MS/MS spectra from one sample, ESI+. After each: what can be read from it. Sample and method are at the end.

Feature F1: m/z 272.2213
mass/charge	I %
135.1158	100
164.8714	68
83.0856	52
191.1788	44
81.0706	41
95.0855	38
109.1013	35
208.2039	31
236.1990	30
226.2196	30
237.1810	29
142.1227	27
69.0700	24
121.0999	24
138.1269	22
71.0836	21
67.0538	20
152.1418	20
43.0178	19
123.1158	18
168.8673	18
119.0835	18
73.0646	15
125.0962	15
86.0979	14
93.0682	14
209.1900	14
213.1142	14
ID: Composition C15H30NO3+; not identified further. Confidence 0.99.
Fragment ions: 209.1900 C14H25O+ (CH5NO2 lost); 191.1788 C14H23+ (CH7NO3 lost); 142.1227 C8H16NO+; 138.1269 C9H16N+; 135.1158 C10H15+; 125.0962 C8H13O+; 123.1158 C9H15+; 121.0999 C9H13+; 109.1013 C8H13+; 95.0855 C7H11+; 83.0856 C6H11+; 81.0706 C6H9+; 73.0646 C4H9O+; 69.0700 C5H9+; 67.0538 C5H7+; 43.0178 C2H3O+

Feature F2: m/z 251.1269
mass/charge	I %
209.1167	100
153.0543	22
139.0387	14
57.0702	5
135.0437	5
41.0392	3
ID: Composition C14H19O4+; not identified further. Confidence 1.00.
Structure candidates, most likely first: CCCCCc1oc(CCC(=O)O)c(C(=O)O)c1C as [M+H-H2O]+: 0.12; (7-methoxy-2,2-dimethyl-3,4-dihydrochromen-6-yl) acetate, COc1cc2c(cc1OC(C)=O)CCC(C)(C)O2 as [M+H]+: 0.10; something else: 0.78
Fragment ions: 209.1167 C12H17O3+ (C2H2O lost); 153.0543 C8H9O3+ (C6H10O lost); 139.0387 C7H7O3+; 135.0437 C8H7O2+; 57.0702 C4H9+

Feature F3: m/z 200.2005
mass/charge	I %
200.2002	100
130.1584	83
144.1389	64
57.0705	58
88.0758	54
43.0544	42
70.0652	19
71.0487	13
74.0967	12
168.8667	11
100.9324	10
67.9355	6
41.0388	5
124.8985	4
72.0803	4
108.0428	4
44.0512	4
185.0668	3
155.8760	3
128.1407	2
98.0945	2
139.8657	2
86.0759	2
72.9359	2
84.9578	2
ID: C12H26NO+; most likely C12H25NO as [M+H]+. No structure assigned. Confidence 0.96.
Structure candidates for C12H25NO [M+H]+, most likely first: N,N-dibutylbutanamide, CCCCN(CCCC)C(=O)CCC: 0.47; something else: 0.53
Fragment ions: 200.2002 precursor; 144.1389 C8H18NO+ (C4H8 lost); 130.1584 C8H20N+ (C4H6O lost); 88.0758 C4H10NO+; 74.0967 C4H12N+; 72.0803 C4H10N+; 71.0487 C4H7O+; 70.0652 C4H8N+; 57.0705 C4H9+; 43.0544 C3H7+; 41.0388 C3H5+

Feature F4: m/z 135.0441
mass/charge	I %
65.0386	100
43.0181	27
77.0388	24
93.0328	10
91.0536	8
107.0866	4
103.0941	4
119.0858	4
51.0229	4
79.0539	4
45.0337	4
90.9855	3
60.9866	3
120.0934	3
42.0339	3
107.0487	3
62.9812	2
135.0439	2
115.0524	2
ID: Composition C8H7O2+; not identified further. Confidence 1.00.
Fragment ions: 135.0439 precursor; 93.0328 C6H5O+ (C2H2O lost); 91.0536 C7H7+ (CO2 lost); 77.0388 C6H5+ (C2H2O2 lost); 65.0386 C5H5+ (C3H2O2 lost); 43.0181 C2H3O+ (C6H4O lost)

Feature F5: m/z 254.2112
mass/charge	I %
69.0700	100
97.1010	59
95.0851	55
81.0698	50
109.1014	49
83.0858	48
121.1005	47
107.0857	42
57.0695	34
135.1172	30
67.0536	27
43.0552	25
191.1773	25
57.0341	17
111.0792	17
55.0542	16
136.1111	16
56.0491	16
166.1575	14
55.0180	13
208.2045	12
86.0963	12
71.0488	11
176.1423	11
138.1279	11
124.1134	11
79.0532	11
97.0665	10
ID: Composition C15H28NO2+; not identified further. Confidence 0.99.
Fragment ions: 176.1423 C12H18N+ (C3H10O2 lost); 138.1279 C9H16N+; 136.1111 C9H14N+; 135.1172 C10H15+; 121.1005 C9H13+; 111.0792 C7H11O+; 109.1014 C8H13+; 107.0857 C8H11+; 97.1010 C7H13+; 95.0851 C7H11+; 86.0963 C5H12N+; 83.0858 C6H11+; 81.0698 C6H9+; 79.0532 C6H7+; 71.0488 C4H7O+; 69.0700 C5H9+; 67.0536 C5H7+; 57.0695 C4H9+; 57.0341 C3H5O+; 56.0491 C3H6N+; 55.0542 C4H7+; 55.0180 C3H3O+

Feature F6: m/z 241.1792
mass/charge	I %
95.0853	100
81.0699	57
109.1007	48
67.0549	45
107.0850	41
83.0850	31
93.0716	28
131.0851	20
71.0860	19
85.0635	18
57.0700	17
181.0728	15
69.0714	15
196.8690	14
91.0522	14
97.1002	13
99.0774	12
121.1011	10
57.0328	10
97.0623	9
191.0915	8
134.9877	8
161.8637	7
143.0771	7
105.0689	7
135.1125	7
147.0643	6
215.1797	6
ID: Composition C14H25O3+; not identified further. Confidence 0.99.
Fragment ions: 131.0851 C10H11+; 121.1011 C9H13+; 109.1007 C8H13+; 107.0850 C8H11+; 105.0689 C8H9+; 97.1002 C7H13+; 95.0853 C7H11+; 83.0850 C6H11+; 81.0699 C6H9+; 71.0860 C5H11+; 67.0549 C5H7+; 57.0700 C4H9+; 57.0328 C3H5O+

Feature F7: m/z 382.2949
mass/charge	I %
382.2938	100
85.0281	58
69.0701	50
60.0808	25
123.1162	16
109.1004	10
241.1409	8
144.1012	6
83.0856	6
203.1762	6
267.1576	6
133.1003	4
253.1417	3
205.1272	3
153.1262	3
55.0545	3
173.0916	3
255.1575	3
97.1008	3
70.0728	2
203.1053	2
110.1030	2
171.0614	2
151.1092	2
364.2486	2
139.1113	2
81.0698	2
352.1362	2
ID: Composition C22H40NO4+; not identified further. Confidence 1.00.
Fragment ions: 382.2938 precursor; 267.1576 C15H23O4+; 255.1575 C14H23O4+; 203.1053 C13H15O2+; 153.1262 C10H17O+; 144.1012 C7H14NO2+; 133.1003 C10H13+; 123.1162 C9H15+; 109.1004 C8H13+; 97.1008 C7H13+; 85.0281 C4H5O2+; 83.0856 C6H11+; 69.0701 C5H9+; 60.0808 C3H10N+; 55.0545 C4H7+

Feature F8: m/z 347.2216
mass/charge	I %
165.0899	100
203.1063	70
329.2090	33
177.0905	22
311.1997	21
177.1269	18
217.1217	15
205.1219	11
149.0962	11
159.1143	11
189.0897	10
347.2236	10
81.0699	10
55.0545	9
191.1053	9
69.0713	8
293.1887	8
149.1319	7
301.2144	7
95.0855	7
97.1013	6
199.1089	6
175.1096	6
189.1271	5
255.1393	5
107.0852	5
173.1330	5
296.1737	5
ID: C21H31O4+; most likely C21H30O4 as [M+H]+. No structure assigned. Confidence 0.94.
Structure candidates for C21H30O4 [M+H]+, most likely first: Cc1c(C)c2c(c(C)c1O)C=CC(C)(CCCC(C)CCC(=O)O)O2 (in silico): 0.13; something else: 0.87
Fragment ions: 347.2236 precursor; 329.2090 C21H29O3+ (H2O lost); 311.1997 C21H27O2+ (2 H2O lost); 301.2144 C20H29O2+ (CH2O2 lost); 293.1887 C21H25O+ (3 H2O lost); 217.1217 C14H17O2+; 205.1219 C13H17O2+; 203.1063 C13H15O2+; 191.1053 C12H15O2+; 189.1271 C13H17O+; 189.0897 C12H13O2+; 177.1269 C12H17O+; 177.0905 C11H13O2+; 173.1330 C13H17+; 165.0899 C10H13O2+; 149.1319 C11H17+; 149.0962 C10H13O+; 107.0852 C8H11+; 97.1013 C7H13+; 95.0855 C7H11+; 81.0699 C6H9+; 55.0545 C4H7+

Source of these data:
Species: Homo sapiens
Acquired on: 6545 Q-TOF LC/MS
Dataset: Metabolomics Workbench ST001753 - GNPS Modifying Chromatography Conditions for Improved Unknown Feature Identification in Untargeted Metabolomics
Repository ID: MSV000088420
